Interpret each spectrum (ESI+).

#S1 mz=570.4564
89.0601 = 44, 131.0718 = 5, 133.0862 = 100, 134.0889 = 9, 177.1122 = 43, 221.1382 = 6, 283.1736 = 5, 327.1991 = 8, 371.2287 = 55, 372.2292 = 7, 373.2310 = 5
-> C29H64NO9+; most likely C29H60O9 as [M+NH4]+. No structure assigned. (p = 0.94). Elutes at 486 s.
Fragment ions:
  89.0601: C4H9O2+
  133.0862: C6H13O3+
  177.1122: C8H17O4+
  221.1382: C10H21O5+
Structure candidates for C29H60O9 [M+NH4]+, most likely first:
  CCCCCCCCCCCC(C)OCCOCCOCCOCCOCCOCCOCCOCCO: 26%
  CCCCCCCCCCCCCOCCOCCOCCOCCOCCOCCOCCOCCO: 14%
  CCCCCCCCCCC(CC)OCCOCCOCCOCCOCCOCCOCCOCCO (in silico): 4%
  CCCCCCC(CCCCCC)OCCOCCOCCOCCOCCOCCOCCOCCO (in silico): 3%
  none of these: 53%

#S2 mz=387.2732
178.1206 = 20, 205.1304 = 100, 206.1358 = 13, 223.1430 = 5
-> Composition C20H36N4NaO2+; not identified further. (p = 0.98). Elutes at 248 s.
Fragment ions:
  178.1206: C9H17NNaO+
  205.1304: C10H18N2NaO+
  223.1430: C12H19N2O2+

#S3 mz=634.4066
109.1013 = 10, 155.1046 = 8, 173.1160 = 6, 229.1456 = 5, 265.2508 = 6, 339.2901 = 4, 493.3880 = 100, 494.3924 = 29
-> Composition C32H61NO9P+; not identified further. Class: Glycerophospholipids. (p = 0.98). Elutes at 488 s.
Fragment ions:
  109.1013: C8H13+
  173.1160: C9H17O3+
  339.2901: C21H39O3+
  493.3880: C30H53O5+

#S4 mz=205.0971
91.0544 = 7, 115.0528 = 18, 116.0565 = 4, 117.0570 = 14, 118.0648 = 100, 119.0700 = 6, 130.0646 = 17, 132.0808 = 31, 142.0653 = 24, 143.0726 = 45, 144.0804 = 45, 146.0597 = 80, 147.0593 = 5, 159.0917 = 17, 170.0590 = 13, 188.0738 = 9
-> C11H12N2O2, seen as [M+H]+. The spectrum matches Tryptophan, NC(Cc1c[nH]c2ccccc12)C(=O)O (MSI level 2). Isomers are not excluded. Elutes at 51 s.
Fragment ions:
  91.0544: C7H7+
  117.0570: C8H7N+•
  118.0648: C8H8N+ (*c1c[nH]c2ccccc12)
  130.0646: C9H8N+ indolylmethyl (quinolinium)
  132.0808: C9H10N+ (*Cc1c[nH]c2ccccc12)
  142.0653: C10H8N+ (loss of CH5NO2)
  143.0726: C10H9N+•
  144.0804: C10H10N+ (loss of CH3NO2)
  146.0597: C9H8NO+ (loss of C2H5NO)
  159.0917: C10H11N2+ tryptophan immonium
  170.0590: C11H8NO+ (loss of H2O + NH3)

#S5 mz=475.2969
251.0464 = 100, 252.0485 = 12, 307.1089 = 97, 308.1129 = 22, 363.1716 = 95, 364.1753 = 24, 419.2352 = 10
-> C28H44O4P+; most likely C28H43O4P as [M+H]+. No structure assigned. (p = 0.90). Elutes at 494 s.
Fragment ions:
  251.0464: C12H12O4P+
  307.1089: C16H20O4P+
  363.1716: C20H28O4P+
  419.2352: C24H36O4P+ (loss of C4H8)
Structure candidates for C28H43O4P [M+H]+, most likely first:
  bis(2,4-ditert-butylphenyl) hydrogen phosphate, CC(C)(C)c1ccc(OP(=O)(O)Oc2ccc(C(C)(C)C)cc2C(C)(C)C)c(C(C)(C)C)c1: 30%
  bis(2,6-ditert-butylphenyl) hydrogen phosphate, CC(C)(C)c1cccc(C(C)(C)C)c1OP(=O)(O)Oc1c(C(C)(C)C)cccc1C(C)(C)C: 7%
  CC(C)(C)CC(C)(C)c1ccc(OP(=O)(O)Oc2ccc(C(C)(C)CC(C)(C)C)cc2)cc1: 4%
  bis(3,5-ditert-butylphenyl) hydrogen phosphate, CC(C)(C)c1cc(OP(=O)(O)Oc2cc(C(C)(C)C)cc(C(C)(C)C)c2)cc(C(C)(C)C)c1: 3%
  none of these: 56%

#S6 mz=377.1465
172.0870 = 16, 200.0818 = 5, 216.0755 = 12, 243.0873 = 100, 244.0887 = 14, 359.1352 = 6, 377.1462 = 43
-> Neutral formula C17H20N4O6 ([M+H]+); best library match Riboflavin, SMILES Cc1cc2nc3c(=O)[nH]c(=O)nc-3n(CC(O)C(O)C(O)CO)c2cc1C. Elutes at 194 s.
Fragment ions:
  172.0870: C10H10N3+
  200.0818: C11H10N3O+
  243.0873: C12H11N4O2+ (*n1c2nc(=O)[nH]c(=O)c-2nc2cc(C)c(C)cc21)
  359.1352: C17H19N4O5+ (loss of H2O)
  377.1462: precursor

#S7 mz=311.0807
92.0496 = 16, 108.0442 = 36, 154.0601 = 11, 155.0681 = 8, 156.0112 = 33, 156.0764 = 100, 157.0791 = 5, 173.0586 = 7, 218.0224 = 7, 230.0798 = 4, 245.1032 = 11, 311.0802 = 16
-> Level 2: Sulfadimethoxine | C12H14N4O4S | [M+H]+ | COc1cc(NS(=O)(=O)c2ccc(N)cc2)nc(OC)n1 Could also be Sulfadoxine (COc1ncnc(NS(=O)(=O)c2ccc(N)cc2)c1OC). Elutes at 263 s.
Fragment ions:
  92.0496: C6H6N+
  108.0442: C6H6NO+
  154.0601: C6H8N3O2+
  156.0112: C6H6NO2S+
  156.0764: C6H10N3O2+
  218.0224: C6H8N3O4S+ (loss of C6H7N)
  245.1032: C12H13N4O2+ (loss of H2O2S)
  311.0802: precursor

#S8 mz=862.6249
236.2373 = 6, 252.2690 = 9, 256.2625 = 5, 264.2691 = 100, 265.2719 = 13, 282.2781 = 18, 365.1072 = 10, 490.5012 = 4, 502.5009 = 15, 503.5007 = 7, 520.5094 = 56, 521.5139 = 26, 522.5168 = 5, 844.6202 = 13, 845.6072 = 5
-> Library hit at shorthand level: Hex2Cer 18:1;O2/16:0 | C46H87NO13 | [M+H]+. Elutes at 607 s.
Fragment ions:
  252.2690: C17H34N+
  256.2625: C16H34NO+
  264.2691: C18H34N+
  282.2781: C18H36NO+
  520.5094: C34H66NO2+

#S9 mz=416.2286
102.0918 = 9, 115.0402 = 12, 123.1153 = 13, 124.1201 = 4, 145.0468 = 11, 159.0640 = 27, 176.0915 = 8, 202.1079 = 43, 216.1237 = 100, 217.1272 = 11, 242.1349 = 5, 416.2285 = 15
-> C20H34NO8+; most likely C20H33NO8 as [M+H]+. No structure assigned. (p = 0.98). Elutes at 203 s.
Fragment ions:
  102.0918: C5H12NO+
  159.0640: C7H11O4+
  176.0915: C7H14NO4+
  202.1079: C9H16NO4+
  216.1237: C10H18NO4+
  416.2285: precursor
Structure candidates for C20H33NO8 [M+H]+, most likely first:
  COC(=O)CCC(=O)OCCN1C(C)(C)CC(OC(=O)CCC(=O)O)CC1(C)C (in silico): 17%
  none of these: 83%

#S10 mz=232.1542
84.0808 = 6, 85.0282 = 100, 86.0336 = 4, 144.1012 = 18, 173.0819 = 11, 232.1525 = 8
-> Level 3: CAR 4:0 | C11H21NO4 | [M+H]+. Elutes at 43 s.
Fragment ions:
  84.0808: C5H10N+
  85.0282: C4H5O2+
  144.1012: C7H14NO2+ (loss of C4H8O2)
  232.1525: precursor

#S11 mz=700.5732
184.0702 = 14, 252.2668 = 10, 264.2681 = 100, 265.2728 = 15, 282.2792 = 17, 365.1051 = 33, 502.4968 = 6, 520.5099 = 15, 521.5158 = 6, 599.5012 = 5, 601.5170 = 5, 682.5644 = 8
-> Head-group and chain ions give hexosylceramide: HexCer 18:1;O2/16:0, C40H77NO8, [M+H]+. Double-bond positions are not determined. Elutes at 629 s.
Fragment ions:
  264.2681: C18H34N+
  282.2792: C18H36NO+
  502.4968: C34H64NO+
  520.5099: C34H66NO2+
  599.5012: C39H67O4+
  601.5170: C39H69O4+ (loss of CH9NO4)

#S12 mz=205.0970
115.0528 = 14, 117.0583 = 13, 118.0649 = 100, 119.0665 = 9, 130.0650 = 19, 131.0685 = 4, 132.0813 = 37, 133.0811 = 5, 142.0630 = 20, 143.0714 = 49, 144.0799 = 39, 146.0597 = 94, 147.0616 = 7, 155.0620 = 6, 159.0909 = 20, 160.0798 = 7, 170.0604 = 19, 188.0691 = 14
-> C11H12N2O2, seen as [M+H]+. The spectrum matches Tryptophan, NC(Cc1c[nH]c2ccccc12)C(=O)O (MSI level 2). A positional isomer or stereoisomer could give the same spectrum. Elutes at 49 s.
Fragment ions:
  118.0649: C8H8N+ (*c1c[nH]c2ccccc12)
  130.0650: C9H8N+ indolylmethyl (quinolinium)
  132.0813: C9H10N+ (*Cc1c[nH]c2ccccc12)
  144.0799: C10H10N+ (loss of CH3NO2)
  146.0597: C9H8NO+ (loss of C2H5NO)
  159.0909: C10H11N2+ tryptophan immonium
  170.0604: C11H8NO+ (loss of H2O + NH3)

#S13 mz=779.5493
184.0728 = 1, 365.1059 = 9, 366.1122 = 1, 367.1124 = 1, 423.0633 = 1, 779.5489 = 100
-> Unknown. Elutes at 510 s.

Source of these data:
Source given for the study: food metagenome
Mass spectrometer: maXis
Study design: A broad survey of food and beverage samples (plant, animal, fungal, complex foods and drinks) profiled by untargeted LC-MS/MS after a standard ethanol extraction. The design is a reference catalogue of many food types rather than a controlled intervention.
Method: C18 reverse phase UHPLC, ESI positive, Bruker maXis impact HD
Setting: liquid
Extract: ethanol-water (9:1)
Material: beverage
Food category: beverage_nonalcoholic
Dataset: GFOP - Food - Beverage - Data set 1
Keywords: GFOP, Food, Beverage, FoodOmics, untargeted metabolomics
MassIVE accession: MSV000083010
